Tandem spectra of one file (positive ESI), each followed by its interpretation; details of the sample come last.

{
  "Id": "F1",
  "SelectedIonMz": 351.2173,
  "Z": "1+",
  "data": {"131.0855": [18, "C10H11+"], "143.0856": [14, "C11H11+"], "145.1013": [14, "C11H13+"], "151.0755": [18, "C9H11O2+"], "157.1013": [29, "C12H13+ loss of C8H18O5"], "181.1010": [16, "C14H13+ loss of C6H18O5"], "185.0963": [22, "C13H13O+ loss of C7H18O4"], "185.1324": [19, "C14H17+ loss of C6H14O5"], "193.1224": [24, "C12H17O2+ loss of C8H14O3"], "195.1170": 19, "197.0810": [14, "C10H13O4+ loss of C10H18O"], "203.1063": [14, "C13H15O2+ loss of C7H16O3"], "209.1327": 32, "213.1277": 39, "223.1487": [46, "C17H19+ loss of C3H12O5"], "227.1433": 31, "237.1280": [18, "C17H17O+ loss of C3H14O4"], "241.1589": [69, "C17H21O+ loss of C3H10O4"], "245.1537": [14, "C16H21O2+ loss of C4H10O3"], "251.1434": [36, "C18H19O+ loss of C2H12O4"], "255.1380": [56, "C17H19O2+ loss of C3H12O3"], "259.1696": [22, "C17H23O2+ loss of C3H8O3"], "269.1536": [99, "C18H21O2+ loss of C2H10O3"], "273.1850": [23, "C18H25O2+ loss of C2H6O3"], "287.1638": [100, "C18H23O3+ loss of C2H8O2"], "301.1790": [42, "C19H25O3+ loss of CH6O2"], "319.1906": [52, "C19H27O4+ loss of CH4O"], "351.2193": [28, "C20H31O5+ (precursor)"]}
}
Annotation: Ion formula C20H31O5+; adduct and structure open. Estimated probability 1.00. RT 574 s.

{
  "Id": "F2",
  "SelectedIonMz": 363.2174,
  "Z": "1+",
  "data": {"81.0701": [36, "C6H9+"], "83.0493": [23, "C5H7O+"], "93.0701": [29, "C7H9+"], "97.0650": [25, "C6H9O+"], "105.0700": [30, "C8H9+"], "107.0857": [37, "C8H11+"], "109.0649": [78, "C7H9O+"], "109.1013": [32, "C8H13+"], "119.0858": [32, "C9H11+"], "121.1012": [38, "C9H13+"], "131.0855": [23, "C10H11+"], "133.1012": [28, "C10H13+"], "135.0806": [72, "C9H11O+"], "145.1014": [32, "C11H13+"], "149.0964": [45, "C10H13O+"], "159.1173": [27, "C12H15+"], "161.0964": [29, "C11H13O+"], "171.1171": [26, "C13H15+ loss of C8H16O5"], "173.1328": [23, "C13H17+ loss of C8H14O5"], "183.1170": [26, "C14H15+ loss of C7H16O5"], "209.1166": [48, "C12H17O3+ loss of C9H14O2"], "271.1693": [29, "C18H23O2+ loss of C3H8O3"], "285.1849": [49, "C19H25O2+ loss of C2H6O3"], "299.2001": [25, "C20H27O2+ loss of CH2O2 + H2O"], "313.1793": [34, "C20H25O3+ loss of CH6O2"], "331.1903": [100, "C20H27O4+ loss of CH4O"], "345.2059": [78, "C21H29O4+ loss of H2O"], "363.2169": [50, "C21H31O5+ (precursor)"]}
}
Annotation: Ion formula C21H31O5+; adduct and structure open. Estimated probability 1.00. RT 577 s.

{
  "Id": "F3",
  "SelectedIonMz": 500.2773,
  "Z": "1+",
  "data": {"79.0545": [57, "C6H7+"], "81.0701": [60, "C6H9+"], "91.0545": [36, "C7H7+"], "93.0700": [67, "C7H9+"], "95.0858": [53, "C7H11+"], "105.0699": [53, "C8H9+"], "107.0856": [55, "C8H11+"], "109.0648": [26, "C7H9O+"], "109.1013": [34, "C8H13+"], "117.0698": [27, "C9H9+"], "119.0856": [53, "C9H11+"], "121.1013": [33, "C9H13+"], "131.0855": [38, "C10H11+"], "133.1008": [38, "C10H13+"], "143.0706": [73, "C7H11O3+"], "143.0857": [27, "C11H11+"], "145.1015": [38, "C11H13+"], "149.0961": [32, "C10H13O+"], "157.1016": [33, "C12H13+"], "159.1170": [28, "C12H15+"], "171.1173": [26, "C13H15+"], "189.0912": [33, "C12H13O2+"], "213.0915": [32, "C14H13O2+"], "245.1176": [34, "C15H17O3+"], "255.1386": [32, "C17H19O2+"], "273.1126": [27, "C16H17O4+"], "359.2587": [100, "C23H35O3+ loss of C2H8NO4P"], "433.2957": 31}
}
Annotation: Level 3: LPE 20:5 | C25H42NO7P | [M+H]+. The chain is known only by its carbons and double bonds. RT 580 s.

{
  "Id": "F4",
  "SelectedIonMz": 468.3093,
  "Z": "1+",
  "data": {"86.0966": [17, "C5H12N+"], "104.1071": [82, "C5H14NO+"], "124.9999": [7, "C2H6O4P+"], "184.0735": [100, "C5H15NO4P+"], "285.2424": 3, "450.2982": [9, "C22H45NO6P+ loss of H2O"], "468.3082": [18, "C22H47NO7P+ (precursor)"]}
}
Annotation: Fragments are those of a lysophosphatidylcholine. Mass fits LPC 14:0, C22H46NO7P, as [M+H]+. RT 582 s.

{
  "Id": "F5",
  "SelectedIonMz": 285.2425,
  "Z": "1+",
  "data": {"81.0701": [22, "C6H9+"], "83.0857": [10, "C6H11+"], "85.1014": [18, "C6H13+"], "93.0699": [13, "C7H9+ loss of C10H24O3"], "95.0857": [42, "C7H11+ loss of C10H22O3"], "105.0701": [11, "C8H9+ loss of C9H24O3"], "107.0857": [11, "C8H11+ loss of C9H22O3"], "109.1011": [17, "C8H13+ loss of C9H20O3"], "119.0857": [15, "C9H11+ loss of C8H22O3"], "123.0807": [10, "C8H11O+ loss of C9H22O2"], "123.1170": [14, "C9H15+ loss of C8H18O3"], "131.0857": [10, "C10H11+ loss of C7H22O3"], "133.1012": [14, "C10H13+ loss of C7H20O3"], "143.0857": 13, "145.1014": [10, "C11H13+ loss of C6H20O3"], "147.0807": 13, "147.1169": [12, "C11H15+ loss of C6H18O3"], "157.1015": 10, "169.1009": 11, "171.1171": 18, "183.1178": 14, "197.1329": 15, "211.1123": 11, "211.1491": 12, "217.1220": 12, "225.1285": 22, "243.1380": 14, "285.2429": [100, "C17H33O3+ (precursor)"]}
}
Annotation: Ion formula C17H33O3+; adduct and structure open. Estimated probability 1.00. RT 583 s.

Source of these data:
Source given for the study: environmental samples
Instrument: Q Exactive
Study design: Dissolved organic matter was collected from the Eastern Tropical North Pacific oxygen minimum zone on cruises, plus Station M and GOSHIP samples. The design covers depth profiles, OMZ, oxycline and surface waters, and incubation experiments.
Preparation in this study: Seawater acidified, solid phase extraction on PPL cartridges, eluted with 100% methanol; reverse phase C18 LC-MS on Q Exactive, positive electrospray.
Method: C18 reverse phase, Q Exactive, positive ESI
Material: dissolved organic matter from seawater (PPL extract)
Extract: solid phase extraction (PPL), methanol
Title: Lab ETNP 2017 and 2018
Accession: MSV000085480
